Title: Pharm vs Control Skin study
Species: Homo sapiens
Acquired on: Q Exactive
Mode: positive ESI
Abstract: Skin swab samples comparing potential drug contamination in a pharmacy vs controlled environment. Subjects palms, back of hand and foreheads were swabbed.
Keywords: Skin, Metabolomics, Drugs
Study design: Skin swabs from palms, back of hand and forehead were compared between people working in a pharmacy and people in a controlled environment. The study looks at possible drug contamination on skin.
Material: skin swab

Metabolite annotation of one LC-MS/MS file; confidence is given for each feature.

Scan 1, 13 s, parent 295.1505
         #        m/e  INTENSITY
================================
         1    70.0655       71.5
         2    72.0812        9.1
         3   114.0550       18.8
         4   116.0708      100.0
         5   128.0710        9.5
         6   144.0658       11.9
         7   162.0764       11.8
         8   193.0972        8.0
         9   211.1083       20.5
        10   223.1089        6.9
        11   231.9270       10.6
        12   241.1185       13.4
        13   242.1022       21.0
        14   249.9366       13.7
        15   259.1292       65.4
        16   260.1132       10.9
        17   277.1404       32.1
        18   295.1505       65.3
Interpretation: Likely formula C11H22N2O7 ([M+H]+, ion C11H23N2O7+). Class: Carboxylic acids and derivatives.
Peak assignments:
- 295.1505 C11H23N2O7+ (precursor)
- 277.1404 C11H21N2O6+ loss of H2O
- 260.1132 C11H18NO6+ loss of H2O + NH3
- 259.1292 C11H19N2O5+ loss of 2 H2O
- 242.1022 C11H16NO5+ loss of 2 H2O + NH3
- 241.1185 C11H17N2O4+ loss of 3 H2O
- 223.1089 C11H15N2O3+ loss of H8O4
- 211.1083 C10H15N2O3+ loss of CH8O4
- 193.0972 C10H13N2O2+ loss of CH10O5
- 162.0764 C6H12NO4+ loss of C5H11NO3
- 144.0658 C6H10NO3+ loss of C5H13NO4
- 128.0710 C6H10NO2+ loss of C5H13NO5
- 116.0708 C5H10NO2+ loss of C6H13NO5
- 114.0550 C5H8NO2+ loss of C6H15NO5
- 72.0812 C4H10N+
- 70.0655 C4H8N+
Possible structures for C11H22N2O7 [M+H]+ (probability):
- NCCCC(NCC(=O)C(O)C(O)C(O)CO)C(=O)O 15%
- NC(CCCNCC(=O)C(O)C(O)C(O)CO)C(=O)O (in silico) 12%
- NC(CCCNCC1(O)OCC(O)C(O)C1O)C(=O)O 4%
- not listed 69%

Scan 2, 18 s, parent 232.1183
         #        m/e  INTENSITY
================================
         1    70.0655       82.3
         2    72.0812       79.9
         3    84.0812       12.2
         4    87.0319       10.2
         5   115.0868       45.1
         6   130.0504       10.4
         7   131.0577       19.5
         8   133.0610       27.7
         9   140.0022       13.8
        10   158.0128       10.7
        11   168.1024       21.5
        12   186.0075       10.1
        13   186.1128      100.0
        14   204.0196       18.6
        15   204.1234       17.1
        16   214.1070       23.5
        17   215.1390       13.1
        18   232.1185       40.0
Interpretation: Composition C10H18NO5+; not identified further.
Peak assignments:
- 232.1185 C10H18NO5+ (precursor)
- 214.1070 C10H16NO4+ loss of H2O
- 204.1234 C9H18NO4+ loss of CO
- 186.1128 C9H16NO3+ loss of CH2O2
- 168.1024 C9H14NO2+ loss of CH2O2 + H2O
- 130.0504 C5H8NO3+ loss of C5H10O2
- 84.0812 C5H10N+ loss of C5H8O5
- 72.0812 C4H10N+ loss of C6H8O5
- 70.0655 C4H8N+ loss of C6H10O5

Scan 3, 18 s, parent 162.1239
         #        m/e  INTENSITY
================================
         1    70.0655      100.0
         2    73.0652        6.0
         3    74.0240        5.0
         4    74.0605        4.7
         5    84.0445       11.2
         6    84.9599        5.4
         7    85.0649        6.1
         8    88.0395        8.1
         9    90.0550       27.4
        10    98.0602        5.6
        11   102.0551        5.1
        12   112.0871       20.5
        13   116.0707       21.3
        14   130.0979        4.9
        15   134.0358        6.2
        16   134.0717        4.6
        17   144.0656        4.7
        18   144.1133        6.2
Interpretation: Likely formula C6H15N3O2 ([M+H]+, ion C6H16N3O2+).
Peak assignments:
- 144.1133 C6H14N3O+ loss of H2O
- 130.0979 C5H12N3O+ loss of CH4O
- 116.0707 C5H10NO2+ loss of CH6N2
- 112.0871 C5H10N3+ loss of CH6O2
- 102.0551 C4H8NO2+ loss of C2H8N2
- 98.0602 C5H8NO+ loss of CH8N2O
- 90.0550 C3H8NO2+ loss of C3H8N2
- 88.0395 C3H6NO2+ loss of C3H10N2
- 85.0649 C5H9O+ loss of CH7N3O
- 84.0445 C4H6NO+ loss of C2H10N2O
- 74.0605 C3H8NO+ loss of C3H8N2O
- 74.0240 C2H4NO2+ loss of C4H12N2
- 73.0652 C4H9O+ loss of C2H7N3O
- 70.0655 C4H8N+ loss of C2H8N2O2

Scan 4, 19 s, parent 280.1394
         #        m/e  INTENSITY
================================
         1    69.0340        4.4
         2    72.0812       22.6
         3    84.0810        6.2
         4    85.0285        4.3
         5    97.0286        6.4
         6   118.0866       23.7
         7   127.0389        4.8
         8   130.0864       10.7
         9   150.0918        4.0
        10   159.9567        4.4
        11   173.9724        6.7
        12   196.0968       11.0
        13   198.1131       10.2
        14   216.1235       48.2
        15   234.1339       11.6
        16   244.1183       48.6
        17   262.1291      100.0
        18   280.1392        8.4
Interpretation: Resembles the [M+H]+ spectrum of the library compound (CC(C)CC(NC(C=O)C(O)C(O)C(O)CO)C(=O)O, m/z 294.1547); the precursor differs by -CH2. That gives C11H21NO7 ([M+H]+). The scaffold is a hypothesis.
Peak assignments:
- 280.1392 C11H22NO7+ (precursor)
- 262.1291 C11H20NO6+ loss of H2O
- 244.1183 C11H18NO5+ loss of 2 H2O
- 234.1339 C10H20NO5+ loss of CH2O2
- 216.1235 C10H18NO4+ loss of CH2O2 + H2O
- 198.1131 C10H16NO3+ loss of CH6O4
- 196.0968 C10H14NO3+ loss of CH8O4
- 150.0918 C9H12NO+ loss of C2H10O6
- 127.0389 C6H7O3+ loss of C5H15NO4
- 118.0866 C5H12NO2+ loss of C6H10O5
- 97.0286 C5H5O2+ loss of C6H17NO5
- 85.0285 C4H5O2+ loss of C7H17NO5
- 72.0812 C4H10N+

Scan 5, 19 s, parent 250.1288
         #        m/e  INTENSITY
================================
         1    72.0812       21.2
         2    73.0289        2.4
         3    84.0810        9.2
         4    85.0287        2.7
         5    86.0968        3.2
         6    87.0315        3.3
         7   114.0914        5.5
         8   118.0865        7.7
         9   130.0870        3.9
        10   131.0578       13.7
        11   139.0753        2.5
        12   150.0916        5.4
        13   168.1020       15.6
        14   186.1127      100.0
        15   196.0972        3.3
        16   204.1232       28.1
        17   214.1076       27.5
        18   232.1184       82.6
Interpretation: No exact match. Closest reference: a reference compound, CC(C)CC(NC(C=O)C(O)C(O)C(O)CO)C(=O)O ([M+H]+ 294.1547), shifted by -44.0262 (-C2H4O). Likely C10H19NO6, observed as [M+H]+. The formula is firmer than the structure.
Peak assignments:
- 232.1184 C10H18NO5+ loss of H2O
- 214.1076 C10H16NO4+ loss of 2 H2O
- 204.1232 C9H18NO4+ loss of CH2O2
- 196.0972 C10H14NO3+ loss of 3 H2O
- 186.1127 C9H16NO3+ loss of CH2O2 + H2O
- 168.1020 C9H14NO2+ loss of CH6O4
- 150.0916 C9H12NO+ loss of CH8O5
- 130.0870 C6H12NO2+ loss of C4H8O4
- 114.0914 C6H12NO+ loss of C4H8O5
- 86.0968 C5H12N+ loss of C5H8O6
- 85.0287 C4H5O2+ loss of C6H15NO4
- 84.0810 C5H10N+ loss of C5H10O6
- 73.0289 C3H5O2+ loss of C7H15NO4
